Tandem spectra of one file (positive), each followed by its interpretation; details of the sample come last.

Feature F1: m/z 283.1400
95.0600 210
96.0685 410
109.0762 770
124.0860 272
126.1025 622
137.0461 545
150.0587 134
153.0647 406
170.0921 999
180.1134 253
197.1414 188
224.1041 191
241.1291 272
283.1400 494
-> Ion C12H19N4O4+, likely [M+H]+ of C12H18N4O4; structure open. Likely class: Peptidomimetics. Retention time: 0.3 min.
Assigned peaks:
283.1400 C12H19N4O4+ (precursor)
241.1291 C10H17N4O3+
224.1041 C10H14N3O3+
180.1134 C9H14N3O+
170.0921 C7H12N3O2+
137.0461 C5H5N4O+
126.1025 C6H12N3+
109.0762 C6H9N2+
95.0600 C5H7N2+
Possible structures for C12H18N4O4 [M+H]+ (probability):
CC(=O)NCCC(=O)NC(Cc1cncn1C)C(=O)O (in silico), p=0.23
other, p=0.77

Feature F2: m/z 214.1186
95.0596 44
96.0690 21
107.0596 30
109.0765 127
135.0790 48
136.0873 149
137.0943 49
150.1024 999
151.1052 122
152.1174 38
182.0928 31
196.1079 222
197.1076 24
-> Ion C9H16N3O3+, likely [M+H]+ of C9H15N3O3; structure open. Likely class: Carboxylic acids and derivatives. Retention time: 0.4 min.
Assigned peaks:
196.1079 C9H14N3O2+
150.1024 C8H12N3+
136.0873 C7H10N3+
109.0765 C6H9N2+
95.0596 C5H7N2+

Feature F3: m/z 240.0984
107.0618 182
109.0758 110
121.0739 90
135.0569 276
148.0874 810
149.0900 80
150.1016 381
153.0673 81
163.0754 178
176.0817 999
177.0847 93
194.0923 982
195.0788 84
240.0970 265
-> Ion C10H14N3O4+, likely [M+H]+ of C10H13N3O4; structure open. Likely class: Carboxylic acids and derivatives. Retention time: 0.5 min.
Assigned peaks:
240.0970 C10H14N3O4+ (precursor)
194.0923 C9H12N3O2+
176.0817 C9H10N3O+
148.0874 C8H10N3+
109.0758 C6H9N2+

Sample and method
Source given for the study: food metagenome
Acquired on: maXis
This injection: method: C18 RP-UHPLC, Bruker maXis Impact Q-TOF, positive mode LC-MS/MS; material: food and beverage; extract: ethanol
Title: Global Foodomics dataset 3500
